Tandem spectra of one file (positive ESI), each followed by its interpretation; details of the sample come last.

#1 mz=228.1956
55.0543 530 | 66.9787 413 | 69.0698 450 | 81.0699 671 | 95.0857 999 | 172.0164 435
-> Peaks explained: 95.0857 C7H11+, 81.0699 C6H9+, 55.0543 C4H7+. Ion formula C13H26NO2+; adduct and structure open. Estimated probability 1.00. tR 811 s. Energy setting: 50.

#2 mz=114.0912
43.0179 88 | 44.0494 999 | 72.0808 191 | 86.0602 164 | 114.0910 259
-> Ion formula C6H12NO+; adduct and structure open. Estimated probability 0.97. tR 812 s. Energy setting: 50.

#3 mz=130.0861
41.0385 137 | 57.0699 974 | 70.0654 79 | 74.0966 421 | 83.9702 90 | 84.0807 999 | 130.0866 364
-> Likely formula C6H11NO2 ([M+H]+, ion C6H12NO2+). Estimated probability 0.96. tR 813 s. Energy setting: 50.
Possible structures for C6H11NO2 [M+H]+ (probability): Pipecolic acid, O=C(O)C1CCCCN1 21%; 2-imino-4-methylpentanoic acid, CC(C)CC(=N)C(=O)O 3%; something else 76%

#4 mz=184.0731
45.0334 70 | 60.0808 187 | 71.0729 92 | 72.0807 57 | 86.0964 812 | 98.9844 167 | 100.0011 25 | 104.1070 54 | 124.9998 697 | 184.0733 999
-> Ion formula C5H15NO4P+; adduct and structure open. May be an in-source fragment. Estimated probability 1.00. tR 813 s. Energy setting: 50.

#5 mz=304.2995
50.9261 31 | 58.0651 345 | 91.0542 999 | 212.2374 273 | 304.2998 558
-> Peaks explained: 212.2374 C14H30N+, 91.0542 C7H7+, 58.0651 C3H8N+. Benzododecinium, CCCCCCCCCCCC[N+](C)(C)Cc1ccccc1 or a close isomer (C21H38N, [M]+). Likely class: Benzene and substituted derivatives. Estimated probability 0.97. tR 813 s. Energy setting: 50.
Possible structures for C21H38N [M]+ (probability): Benzododecinium, CCCCCCCCCCCC[N+](C)(C)Cc1ccccc1 97%; something else 3%

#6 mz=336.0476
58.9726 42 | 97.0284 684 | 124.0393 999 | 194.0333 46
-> [M+H]+ of C11H14NO9P: nicotinate mononucleotide, O=C([O-])c1ccc[n+](C2OC(COP(=O)(O)O)C(O)C2O)c1. Estimated probability 0.96. tR 813 s. Energy setting: 50.
Possible structures for C11H14NO9P [M+H]+ (probability): nicotinate mononucleotide, O=C([O-])c1ccc[n+](C2OC(COP(=O)(O)O)C(O)C2O)c1 96%; something else 4%

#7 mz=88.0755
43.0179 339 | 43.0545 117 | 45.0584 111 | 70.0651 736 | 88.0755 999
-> Assigned ions: 70.0651 C4H8N+, 43.0545 C3H7+, 43.0179 C2H3O+. Likely formula C4H9NO ([M+H]+, ion C4H10NO+). Estimated probability 0.93. tR 813 s. Energy setting: 50.

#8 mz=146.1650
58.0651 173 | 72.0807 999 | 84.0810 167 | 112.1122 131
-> [M+H]+ of C7H19N3: spermidine, NCCCCNCCCN. Likely class: Organonitrogen compounds. Estimated probability 0.93. tR 814 s. Energy setting: 50.
Possible structures for C7H19N3 [M+H]+ (probability): spermidine, NCCCCNCCCN 93%; something else 7%

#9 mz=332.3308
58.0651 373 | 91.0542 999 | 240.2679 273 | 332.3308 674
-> Peaks explained: 91.0542 C7H7+, 58.0651 C3H8N+. Benzyl-dimethyl-tetradecylammonium, CCCCCCCCCCCCCC[N+](C)(C)Cc1ccccc1 or a close isomer (C23H42N, [M]+). Likely class: Benzene and substituted derivatives. Estimated probability 0.97. tR 814 s. Energy setting: 50.
Possible structures for C23H42N [M]+ (probability): Benzyl-dimethyl-tetradecylammonium, CCCCCCCCCCCCCC[N+](C)(C)Cc1ccccc1 97%; something else 3%

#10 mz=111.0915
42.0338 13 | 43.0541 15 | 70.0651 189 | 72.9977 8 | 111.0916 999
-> Ion formula C6H11N2+; adduct and structure open. Estimated probability 0.99. tR 815 s. Energy setting: 50.

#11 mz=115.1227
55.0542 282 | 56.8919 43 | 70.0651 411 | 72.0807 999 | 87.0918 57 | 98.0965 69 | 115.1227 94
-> Likely formula C6H14N2 ([M+H]+, ion C6H15N2+). Estimated probability 0.74. tR 816 s. Energy setting: 50.
Possible structures for C6H14N2 [M+H]+ (probability): 2,4,5-trimethylimidazolidine, CC1NC(C)C(C)N1 5%; 2-methyl-1,3-diazepane, CC1NCCCCN1 4%; N'-ethenylbutane-1,4-diamine, C=CNCCCCN 4%; 2-(aziridin-1-yl)-2-methylpropan-1-amine, CC(C)(CN)N1CC1 3%; something else 84%

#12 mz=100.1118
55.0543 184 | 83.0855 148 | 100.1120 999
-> Fragments: 83.0855 C6H11+, 55.0543 C4H7+. Ion formula C6H14N+; adduct and structure open. Estimated probability 1.00. tR 816 s. Energy setting: 50.

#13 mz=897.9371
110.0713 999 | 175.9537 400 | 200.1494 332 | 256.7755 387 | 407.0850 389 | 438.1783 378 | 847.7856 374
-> Unknown. tR 816 s. Energy setting: 50.

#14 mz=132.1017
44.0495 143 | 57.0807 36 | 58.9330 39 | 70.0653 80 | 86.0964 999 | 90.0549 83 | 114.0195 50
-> Fragment formulas: 90.0549 C3H8NO2+, 86.0964 C5H12N+, 70.0653 C4H8N+, 44.0495 C2H6N+. Likely formula C6H13NO2 ([M+H]+, ion C6H14NO2+). Likely class: Carboxylic acids and derivatives. Estimated probability 0.95. tR 817 s. Energy setting: 50.
Possible structures for C6H13NO2 [M+H]+ (probability): Leucine, CC(C)CC(N)C(=O)O 21%; something else 79%

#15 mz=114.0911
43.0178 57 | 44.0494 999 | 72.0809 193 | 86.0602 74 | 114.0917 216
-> Peaks explained: 86.0602 C4H8NO+, 72.0809 C4H10N+, 44.0494 C2H6N+. Ion formula C6H12NO+; adduct and structure open. Estimated probability 0.97. tR 817 s. Energy setting: 50.

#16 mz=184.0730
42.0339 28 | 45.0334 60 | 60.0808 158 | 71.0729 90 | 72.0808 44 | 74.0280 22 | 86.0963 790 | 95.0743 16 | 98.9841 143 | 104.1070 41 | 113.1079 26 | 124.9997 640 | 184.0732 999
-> Ion formula C5H15NO4P+; adduct and structure open. May be an in-source fragment. Estimated probability 1.00. tR 818 s. Energy setting: 50.

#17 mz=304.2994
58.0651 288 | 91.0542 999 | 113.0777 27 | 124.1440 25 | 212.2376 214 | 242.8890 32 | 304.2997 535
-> Ion formula C21H38N+; adduct and structure open. Likely class: Benzene and substituted derivatives. Estimated probability 1.00. tR 818 s. Energy setting: 50.

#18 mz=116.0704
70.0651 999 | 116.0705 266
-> Ion formula C5H10NO2+; adduct and structure open. Likely class: Carboxylic acids and derivatives. May be an in-source fragment. Estimated probability 1.00. tR 818 s. Energy setting: 50.

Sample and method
Mass spectrometer: Thermo Orbitrap Exploris 240
Sample metadata: run type: pooled QC; chromatography: HILIC; Atlantis Premier BEH Z-HILIC (100 x 2.1mm, 1.7um); material: Red blood cells
Data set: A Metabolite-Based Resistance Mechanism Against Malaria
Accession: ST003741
